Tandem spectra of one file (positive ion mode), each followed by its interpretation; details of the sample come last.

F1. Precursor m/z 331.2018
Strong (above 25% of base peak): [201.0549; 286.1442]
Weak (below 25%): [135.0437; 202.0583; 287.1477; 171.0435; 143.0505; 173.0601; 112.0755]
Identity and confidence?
C19H27N2O3+; most likely C19H26N2O3 as [M+H]+. No structure assigned. Class: Benzodioxoles. RT = 365 s.
Peak assignments: 286.1442 = C17H20NO3+ loss of C2H7N; 201.0549 = C12H9O3+; 173.0601 = C11H9O2+; 171.0435 = C11H7O2+; 135.0437 = C8H7O2+; 112.0755 = C6H10NO+

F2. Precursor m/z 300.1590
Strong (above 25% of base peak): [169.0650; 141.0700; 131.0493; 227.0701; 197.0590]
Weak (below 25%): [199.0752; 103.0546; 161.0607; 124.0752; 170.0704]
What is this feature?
C18H22NO3+; most likely C18H21NO3 as [M+H]+. No structure assigned. Class: Benzodioxoles. RT = 365 s.
Peak assignments: 227.0701 = C14H11O3+ loss of C4H11N; 199.0752 = C13H11O2+; 197.0590 = C13H9O2+; 169.0650 = C12H9O+; 141.0700 = C11H9+; 131.0493 = C9H7O+; 124.0752 = C7H10NO+; 103.0546 = C8H7+
Structure candidates for C18H21NO3 [M+H]+, most likely first: CC(C)CNC(=O)C=CC=CC=Cc1ccc2c(c1)OCO2 (in silico), p=19%; other, p=81%

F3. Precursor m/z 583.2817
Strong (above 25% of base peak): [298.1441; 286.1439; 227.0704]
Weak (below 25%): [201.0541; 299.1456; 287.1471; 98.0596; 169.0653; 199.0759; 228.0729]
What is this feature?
The ion is C35H39N2O6+. RT = 370 s.
Peak assignments: 298.1441 = C18H20NO3+; 286.1439 = C17H20NO3+; 227.0704 = C14H11O3+; 201.0541 = C12H9O3+; 199.0759 = C13H11O2+; 169.0653 = C12H9O+; 98.0596 = C5H8NO+

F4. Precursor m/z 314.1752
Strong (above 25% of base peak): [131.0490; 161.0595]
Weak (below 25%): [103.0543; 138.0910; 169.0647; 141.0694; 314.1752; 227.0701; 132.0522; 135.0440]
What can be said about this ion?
The ion is C19H24NO3+. Class: Benzodioxoles. RT = 389 s.
Peak assignments: 314.1752 = precursor; 227.0701 = C14H11O3+ loss of C5H13N; 169.0647 = C12H9O+; 161.0595 = C10H9O2+; 141.0694 = C11H9+; 138.0910 = C8H12NO+; 135.0440 = C8H7O2+; 131.0490 = C9H7O+; 103.0543 = C8H7+

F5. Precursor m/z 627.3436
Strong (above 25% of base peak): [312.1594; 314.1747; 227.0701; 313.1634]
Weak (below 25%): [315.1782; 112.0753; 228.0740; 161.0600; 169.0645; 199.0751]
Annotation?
The ion is C38H47N2O6+. Class: Benzodioxoles. RT = 390 s.
Peak assignments: 314.1747 = C19H24NO3+; 312.1594 = C19H22NO3+; 227.0701 = C14H11O3+; 199.0751 = C13H11O2+; 169.0645 = C12H9O+; 161.0600 = C10H9O2+; 112.0753 = C6H10NO+

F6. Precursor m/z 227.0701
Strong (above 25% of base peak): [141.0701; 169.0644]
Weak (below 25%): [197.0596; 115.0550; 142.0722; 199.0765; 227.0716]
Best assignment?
The ion is C14H11O3+. RT = 392 s.
Peak assignments: 227.0716 = precursor; 197.0596 = C13H9O2+ loss of CH2O; 169.0644 = C12H9O+ loss of C2H2O2; 141.0701 = C11H9+ loss of C3H2O3; 115.0550 = C9H7+
Structure candidates, most likely first: O=C1C=CCC(C=Cc2ccc3c(c2)OCO3)O1 as [M+H-H2O]+, p=10%; 3-(1,3-benzodioxol-5-yl)benzaldehyde, O=Cc1cccc(-c2ccc3c(c2)OCO3)c1 as [M+H]+, p=6%; 6-phenyl-1,3-benzodioxole-5-carbaldehyde, O=Cc1cc2c(cc1-c1ccccc1)OCO2 as [M+H]+, p=5%; 4-(1,3-benzodioxol-5-yl)benzaldehyde, O=Cc1ccc(-c2ccc3c(c2)OCO3)cc1 as [M+H]+, p=4%; 7-(1,3-benzodioxol-5-yl)hepta-2,4,6-trienoic acid, O=C(O)C=CC=CC=Cc1ccc2c(c1)OCO2 as [M+H-H2O]+, p=4%; other, p=71%

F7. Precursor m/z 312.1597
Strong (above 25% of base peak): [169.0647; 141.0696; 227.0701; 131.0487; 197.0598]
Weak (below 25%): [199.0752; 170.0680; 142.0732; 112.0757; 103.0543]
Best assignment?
The ion is C19H22NO3+. Class: Benzodioxoles. RT = 393 s.
Peak assignments: 227.0701 = C14H11O3+ loss of C5H11N; 199.0752 = C13H11O2+; 197.0598 = C13H9O2+; 169.0647 = C12H9O+; 141.0696 = C11H9+; 131.0487 = C9H7O+; 112.0757 = C6H10NO+; 103.0543 = C8H7+

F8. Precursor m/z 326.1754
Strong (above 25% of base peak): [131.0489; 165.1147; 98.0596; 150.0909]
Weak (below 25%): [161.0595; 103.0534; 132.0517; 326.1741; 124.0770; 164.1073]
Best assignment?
The ion is C20H24NO3+. Class: Benzodioxoles. RT = 397 s.
Peak assignments: 326.1741 = precursor; 165.1147 = C10H15NO+•; 164.1073 = C10H14NO+; 161.0595 = C10H9O2+; 150.0909 = C9H12NO+; 131.0489 = C9H7O+; 103.0534 = C8H7+; 98.0596 = C5H8NO+

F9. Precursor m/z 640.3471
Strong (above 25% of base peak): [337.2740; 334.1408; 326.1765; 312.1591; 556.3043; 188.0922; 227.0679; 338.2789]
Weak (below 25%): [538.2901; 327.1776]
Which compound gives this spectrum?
C29H55NO12P+; most likely C29H54NO12P as [M+H]+. No structure assigned. Class: Glycerophospholipids. RT = 398 s.
Peak assignments: 556.3043 = C28H47NO8P+ loss of CH8O4; 337.2740 = C21H37O3+; 334.1408 = C14H25NO6P+; 312.1591 = C19H22NO3+; 227.0679 = C7H16O6P+; 188.0922 = C8H14NO4+
Structure candidates for C29H54NO12P [M+H]+, most likely first: CCCCCC=CCC=CCCCCCCCC(=O)OCC(O)COP(=O)(O)OCCNCC1(O)OCC(O)C(O)C1O, p=30%; CCCCCC=CCC=CCCCCCCCC(=O)OC(CO)COP(=O)(O)OCCNCC1(O)OCC(O)C(O)C1O, p=23%; Hexosyl LPE 18:2, CCCCCC=CCC=CCCCCCCCC(=O)OC(CO)COP(=O)(O)OCCNC1OC(CO)C(O)C(O)C1O, p=14%; other, p=33%

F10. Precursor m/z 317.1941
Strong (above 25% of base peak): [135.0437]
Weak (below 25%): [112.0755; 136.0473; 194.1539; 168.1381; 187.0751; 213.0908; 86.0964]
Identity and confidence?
Unassigned. RT = 399 s

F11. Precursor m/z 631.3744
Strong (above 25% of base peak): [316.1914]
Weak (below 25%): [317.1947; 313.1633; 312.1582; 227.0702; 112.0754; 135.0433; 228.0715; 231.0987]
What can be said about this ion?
The ion is C38H51N2O6+. Class: Benzodioxoles. RT = 402 s.
Peak assignments: 316.1914 = C19H26NO3+; 313.1633 = C16H25O6+; 312.1582 = C19H22NO3+; 227.0702 = C14H11O3+; 135.0433 = C8H7O2+; 112.0754 = C6H10NO+

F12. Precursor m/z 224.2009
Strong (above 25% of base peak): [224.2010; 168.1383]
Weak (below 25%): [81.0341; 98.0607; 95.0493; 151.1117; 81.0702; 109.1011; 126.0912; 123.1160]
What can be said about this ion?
Lipid FA 10:2 amide of isobutylamine (C14H25NO, [M+H]+); chains and positions are not fixed. RT = 407 s.
Peak assignments: 224.2010 = precursor; 168.1383 = C10H18NO+ loss of C4H8; 151.1117 = C10H15O+ loss of C4H11N; 126.0912 = C7H12NO+ loss of C7H14; 123.1160 = C9H15+; 109.1011 = C8H13+; 98.0607 = C5H8NO+; 95.0493 = C6H7O+; 81.0702 = C6H9+; 81.0341 = C5H5O+

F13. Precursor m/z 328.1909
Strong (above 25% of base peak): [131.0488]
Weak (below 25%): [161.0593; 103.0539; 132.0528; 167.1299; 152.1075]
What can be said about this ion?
The ion is C20H26NO3+. Class: Benzodioxoles. RT = 409 s.
Peak assignments: 161.0593 = C10H9O2+; 152.1075 = C9H14NO+; 131.0488 = C9H7O+; 103.0539 = C8H7+

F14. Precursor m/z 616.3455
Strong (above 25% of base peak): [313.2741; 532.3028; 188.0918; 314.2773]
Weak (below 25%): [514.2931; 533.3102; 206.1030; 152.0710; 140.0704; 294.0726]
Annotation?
C27H55NO12P+; most likely C27H54NO12P as [M+H]+. No structure assigned. Class: Glycerophospholipids. RT = 410 s.
Peak assignments: 533.3102 = C26H48NO8P+•; 532.3028 = C26H47NO8P+ loss of CH8O4; 514.2931 = C26H45NO7P+; 313.2741 = C19H37O3+; 294.0726 = C10H17NO7P+; 206.1030 = C8H16NO5+; 188.0918 = C8H14NO4+; 152.0710 = C8H10NO2+; 140.0704 = C7H10NO2+
Structure candidates for C27H54NO12P [M+H]+, most likely first: CCCCCCCCCCCCCCCC(=O)OCC(O)COP(=O)(O)OCCNCC1(O)OCC(O)C(O)C1O, p=41%; CCCCCCCCCCCCCCCC(=O)OC(CO)COP(=O)(O)OCCNCC1(O)OCC(O)C(O)C1O, p=13%; other, p=46%

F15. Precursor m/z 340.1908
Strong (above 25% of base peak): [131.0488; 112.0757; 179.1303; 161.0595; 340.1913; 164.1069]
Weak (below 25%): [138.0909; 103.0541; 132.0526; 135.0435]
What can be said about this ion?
The ion is C21H26NO3+. Class: Benzodioxoles. RT = 421 s.
Peak assignments: 340.1913 = precursor; 179.1303 = C11H17NO+•; 164.1069 = C10H14NO+; 161.0595 = C10H9O2+; 138.0909 = C8H12NO+; 135.0435 = C8H7O2+; 131.0488 = C9H7O+; 112.0757 = C6H10NO+; 103.0541 = C8H7+

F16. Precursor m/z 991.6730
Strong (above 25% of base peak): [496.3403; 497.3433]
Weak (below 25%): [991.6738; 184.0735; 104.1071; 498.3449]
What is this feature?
The ion is C48H101N2O14P2+. Class: Glycerophospholipids. RT = 421 s.
Peak assignments: 991.6738 = precursor; 184.0735 = C5H15NO4P+; 104.1071 = C5H14NO+

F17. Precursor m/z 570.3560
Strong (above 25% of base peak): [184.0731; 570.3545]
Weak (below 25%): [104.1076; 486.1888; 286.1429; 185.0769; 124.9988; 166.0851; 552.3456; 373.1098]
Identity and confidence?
LPC 22:5, C30H52NO7P, [M+H]+; lysophosphatidylcholine by its class-specific fragments. Double-bond position and branching are not determined. RT = 428 s.
Peak assignments: 570.3545 = precursor; 552.3456 = C30H51NO6P+ loss of H2O; 286.1429 = C17H20NO3+; 184.0731 = C5H15NO4P+; 166.0851 = C9H12NO2+; 124.9988 = C2H6O4P+; 104.1076 = C5H14NO+

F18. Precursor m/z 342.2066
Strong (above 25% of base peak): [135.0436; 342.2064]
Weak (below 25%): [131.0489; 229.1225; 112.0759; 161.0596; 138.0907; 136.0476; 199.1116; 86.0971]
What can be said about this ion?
Level 2: Pipernonaline | C21H27NO3 | [M+H]+ | O=C(C=CCCCCC=Cc1ccc2c(c1)OCO2)N1CCCCC1. Belongs to Benzodioxoles. RT = 430 s.
Peak assignments: 342.2064 = precursor; 229.1225 = C15H17O2+ (*C=CCCCCC=Cc1ccc2c(c1)OCO2); 199.1116 = C14H15O+; 161.0596 = C10H9O2+ (*CC=Cc1ccc2c(c1)OCO2); 138.0907 = C8H12NO+ (*C=CC(=O)N1CCCCC1); 135.0436 = C8H7O2+; 131.0489 = C9H7O+; 112.0759 = C6H10NO+ (*C(=O)N1CCCCC1); 86.0971 = C5H12N+ (*N1CCCCC1)

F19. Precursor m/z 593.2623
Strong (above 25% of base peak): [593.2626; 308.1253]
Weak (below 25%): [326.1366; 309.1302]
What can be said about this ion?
The ion is C34H38N2NaO6+. RT = 431 s.
Peak assignments: 593.2626 = precursor; 326.1366 = C17H21NNaO4+; 308.1253 = C17H19NNaO3+

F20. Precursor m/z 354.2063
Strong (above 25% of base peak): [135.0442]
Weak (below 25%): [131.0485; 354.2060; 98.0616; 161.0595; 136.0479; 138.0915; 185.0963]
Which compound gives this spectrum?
The ion is C22H28NO3+. Class: Benzodioxoles. RT = 437 s.
Peak assignments: 354.2060 = precursor; 185.0963 = C13H13O+; 161.0595 = C10H9O2+; 138.0915 = C8H12NO+; 135.0442 = C8H7O2+; 131.0485 = C9H7O+

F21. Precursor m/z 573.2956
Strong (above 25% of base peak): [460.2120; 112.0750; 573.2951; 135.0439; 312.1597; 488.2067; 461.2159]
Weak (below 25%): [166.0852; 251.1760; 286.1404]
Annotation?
C34H41N2O6+; most likely C34H40N2O6 as [M+H]+. No structure assigned. Class: Benzodioxoles. RT = 440 s.
Peak assignments: 573.2951 = precursor; 488.2067 = C29H30NO6+ loss of C5H11N; 460.2120 = C28H30NO5+; 312.1597 = C19H22NO3+; 286.1404 = C14H22O6+•; 251.1760 = C14H23N2O2+; 166.0852 = C9H12NO2+; 135.0439 = C8H7O2+; 112.0750 = C6H10NO+
Structure candidates for C34H40N2O6 [M+H]+, most likely first: O=C(C1C=CC(c2ccc3c(c2)OCO3)C(C(=O)N2CCCCC2)C1CCc1ccc2c(c1)OCO2)N1CCCCC1, p=27%; O=C(C=CC1C(CCc2ccc3c(c2)OCO3)C(C(=O)N2CCCCC2)C1c1ccc2c(c1)OCO2)N1CCCCC1, p=6%; O=C(C1C=CC(c2ccc3c(c2)OCO3)C(CCc2ccc3c(c2)OCO3)C1C(=O)N1CCCCC1)N1CCCCC1 (in silico), p=5%; other, p=62%

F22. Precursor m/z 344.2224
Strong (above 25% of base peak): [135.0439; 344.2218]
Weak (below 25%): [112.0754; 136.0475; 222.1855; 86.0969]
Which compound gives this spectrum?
Piperolein B, C21H29NO3, [M+H]+, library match (level 2). SMILES O=C(CCCCCCC=Cc1ccc2c(c1)OCO2)N1CCCCC1 Stereochemistry is not determined. Class: Organoheterocyclic compounds > Benzodioxoles. RT = 442 s.
Peak assignments: 344.2218 = precursor; 222.1855 = C14H24NO+ (*C=CCCCCCCC(=O)N1CCCCC1); 135.0439 = C8H7O2+; 112.0754 = C6H10NO+ (*C(=O)N1CCCCC1); 86.0969 = C5H12N+ (*N1CCCCC1)

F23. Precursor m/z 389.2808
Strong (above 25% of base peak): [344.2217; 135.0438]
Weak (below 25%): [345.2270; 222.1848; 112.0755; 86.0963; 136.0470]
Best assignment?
C23H37N2O3+; most likely C23H33NO3 as [M+NH4]+. No structure assigned. Class: Benzodioxoles. RT = 443 s.
Peak assignments: 344.2217 = C21H30NO3+ loss of C2H7N; 222.1848 = C14H24NO+; 135.0438 = C8H7O2+; 112.0755 = C6H10NO+; 86.0963 = C5H12N+
Structure candidates for C23H33NO3 [M+NH4]+, most likely first: 11-(1,3-benzodioxol-5-yl)-1-piperidin-1-ylundec-10-en-1-one, O=C(CCCCCCCCC=Cc1ccc2c(c1)OCO2)N1CCCCC1 (in silico), p=21%; other, p=79%

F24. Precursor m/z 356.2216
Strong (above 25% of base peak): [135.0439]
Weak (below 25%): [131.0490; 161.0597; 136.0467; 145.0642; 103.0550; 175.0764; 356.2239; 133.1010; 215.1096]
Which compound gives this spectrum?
The ion is C22H30NO3+. Class: Benzodioxoles. RT = 444 s.
Peak assignments: 356.2239 = precursor; 161.0597 = C10H9O2+; 145.0642 = C10H9O+; 135.0439 = C8H7O2+; 133.1010 = C10H13+; 131.0490 = C9H7O+; 103.0550 = C8H7+

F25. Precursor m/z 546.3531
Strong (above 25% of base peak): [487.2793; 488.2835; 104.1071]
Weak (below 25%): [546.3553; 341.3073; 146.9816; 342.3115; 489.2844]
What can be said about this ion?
LPC 18:0, C26H54NO7P, [M+Na]+ (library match). The spectrum gives chain length, not branching or attachment site. Class: lysophosphatidylcholine. RT = 458 s.
Peak assignments: 546.3553 = precursor; 487.2793 = C23H45NaO7P+ loss of C3H9N; 341.3073 = C24H39N+•; 146.9816 = C2H5NaO4P+; 104.1071 = C5H14NO+

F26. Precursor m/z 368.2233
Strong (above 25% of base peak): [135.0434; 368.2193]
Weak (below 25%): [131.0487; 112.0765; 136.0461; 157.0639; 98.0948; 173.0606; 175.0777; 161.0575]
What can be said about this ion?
No annotation. RT = 460 s

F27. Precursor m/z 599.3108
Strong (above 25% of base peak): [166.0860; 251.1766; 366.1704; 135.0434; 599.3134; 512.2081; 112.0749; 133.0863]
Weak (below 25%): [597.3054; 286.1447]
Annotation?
C36H43N2O6+; most likely C36H42N2O6 as [M+H]+. No structure assigned. Class: Benzodioxoles. RT = 463 s.
Peak assignments: 599.3134 = precursor; 512.2081 = C31H30NO6+ loss of C5H13N; 366.1704 = C22H24NO4+; 166.0860 = C9H12NO2+; 135.0434 = C8H7O2+; 112.0749 = C6H10NO+
Structure candidates for C36H42N2O6 [M+H]+, most likely first: O=C(C1C(C=Cc2ccc3c(c2)OCO3)C(CCC=Cc2ccc3c(c2)OCO3)C1C(=O)N1CCCCC1)N1CCCCC1 (in silico), p=11%; O=C(C1C=CC(c2ccc3c(c2)OCO3)C(CCC=Cc2ccc3c(c2)OCO3)C1C(=O)N1CCCCC1)N1CCCCC1 (in silico), p=4%; other, p=85%

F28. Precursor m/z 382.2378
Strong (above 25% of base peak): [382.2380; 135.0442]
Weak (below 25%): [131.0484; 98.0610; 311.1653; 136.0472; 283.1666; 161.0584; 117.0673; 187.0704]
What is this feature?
Unknown. RT = 475 s

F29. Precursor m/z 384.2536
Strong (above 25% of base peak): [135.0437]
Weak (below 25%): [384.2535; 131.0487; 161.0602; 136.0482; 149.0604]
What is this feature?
[M+H]+ of guineensine (C24H33NO3); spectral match. CC(C)CNC(=O)C=CC=CCCCCCCC=Cc1ccc2c(c1)OCO2 The spectrum does not place double bonds or branches. Belongs to Benzodioxoles. RT = 481 s.
Peak assignments: 384.2535 = precursor; 161.0602 = C10H9O2+; 149.0604 = C9H9O2+; 135.0437 = C8H7O2+; 131.0487 = C9H7O+

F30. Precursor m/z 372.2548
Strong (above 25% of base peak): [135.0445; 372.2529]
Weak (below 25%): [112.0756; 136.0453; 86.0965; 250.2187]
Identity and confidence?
C23H34NO3+; most likely C23H33NO3 as [M+H]+. No structure assigned. Class: Benzodioxoles. RT = 483 s.
Peak assignments: 372.2529 = precursor; 135.0445 = C8H7O2+; 112.0756 = C6H10NO+; 86.0965 = C5H12N+
Structure candidates for C23H33NO3 [M+H]+, most likely first: 11-(1,3-benzodioxol-5-yl)-1-piperidin-1-ylundec-10-en-1-one, O=C(CCCCCCCCC=Cc1ccc2c(c1)OCO2)N1CCCCC1 (in silico), p=22%; other, p=78%

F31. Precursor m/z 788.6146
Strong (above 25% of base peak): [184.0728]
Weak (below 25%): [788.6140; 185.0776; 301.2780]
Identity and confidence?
PC 36:1, C44H86NO8P, [M+H]+; phosphatidylcholine by its class-specific fragments. Only the total of carbons and double bonds is known. RT = 525 s.
Peak assignments: 788.6140 = precursor; 184.0728 = C5H15NO4P+

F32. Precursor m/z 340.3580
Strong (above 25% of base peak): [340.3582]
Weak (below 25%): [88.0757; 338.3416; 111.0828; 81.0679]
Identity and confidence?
C22H46NO+; most likely C22H45NO as [M+H]+. No structure assigned. RT = 599 s.
Peak assignments: 340.3582 = precursor; 88.0757 = C4H10NO+
Structure candidates for C22H45NO [M+H]+, most likely first: 4-octadecylmorpholine, CCCCCCCCCCCCCCCCCCN1CCOCC1, p=14%; other, p=86%

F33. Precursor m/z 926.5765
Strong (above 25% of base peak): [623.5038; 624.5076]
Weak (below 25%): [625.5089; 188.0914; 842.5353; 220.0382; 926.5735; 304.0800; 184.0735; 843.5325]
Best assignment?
The ion is C49H85NO13P+. Class: Glycerophospholipids. RT = 620 s.
Peak assignments: 926.5735 = precursor; 842.5353 = C48H77NO9P+ loss of CH8O4; 623.5038 = C41H67O4+; 188.0914 = C8H14NO4+; 184.0735 = C5H15NO4P+

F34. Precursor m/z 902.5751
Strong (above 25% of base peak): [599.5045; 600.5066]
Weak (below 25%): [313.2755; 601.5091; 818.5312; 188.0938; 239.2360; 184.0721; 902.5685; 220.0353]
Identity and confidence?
C47H85NO13P+; most likely C47H84NO13P as [M+H]+. No structure assigned. Class: Glycerophospholipids. RT = 630 s.
Peak assignments: 902.5685 = precursor; 818.5312 = C46H77NO9P+ loss of CH8O4; 599.5045 = C39H67O4+; 313.2755 = C22H35N+•; 239.2360 = C16H31O+; 184.0721 = C5H15NO4P+
Structure candidates for C47H84NO13P [M+H]+, most likely first: CCCCCC=CCC=CCCCCCCCC(=O)OCC(COP(=O)(O)OCCNCC1(O)OCC(O)C(O)C1O)OC(=O)CCCCCCCC=CCC=CCCCCC (in silico), p=22%; other, p=78%

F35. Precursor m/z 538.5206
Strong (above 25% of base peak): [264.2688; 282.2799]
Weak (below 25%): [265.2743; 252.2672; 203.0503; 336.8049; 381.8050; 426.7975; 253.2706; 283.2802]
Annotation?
Fragments are those of a ceramide. Mass fits Cer 18:1;O2/16:0, C34H67NO3, as [M+H]+. RT = 683 s.
Peak assignments: 282.2799 = C18H36NO+; 264.2688 = C18H34N+; 252.2672 = C17H34N+

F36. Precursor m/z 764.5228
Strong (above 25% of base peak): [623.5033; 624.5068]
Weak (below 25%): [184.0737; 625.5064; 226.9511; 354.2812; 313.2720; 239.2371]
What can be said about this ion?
The ion is C43H75NO8P+. Class: Glycerophospholipids. RT = 787 s.
Peak assignments: 623.5033 = C41H67O4+; 239.2371 = C16H31O+; 184.0737 = C5H15NO4P+

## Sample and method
Source given for the study: food metagenome
Instrument: maXis
Preparation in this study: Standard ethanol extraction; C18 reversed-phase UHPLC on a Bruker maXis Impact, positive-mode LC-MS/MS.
Study design: Untargeted metabolomics of diverse complex food samples, including condiments, sauces, spices and sweeteners, extracted with ethanol. The study is a survey of food chemistry with no designed group comparison.
Sample: extract: ethanol; method: C18 RP-UHPLC, positive mode, maXis Impact
Title: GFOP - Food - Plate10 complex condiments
Tags: Global FoodOmics, GFOP, food, complex, condiment, metabolome
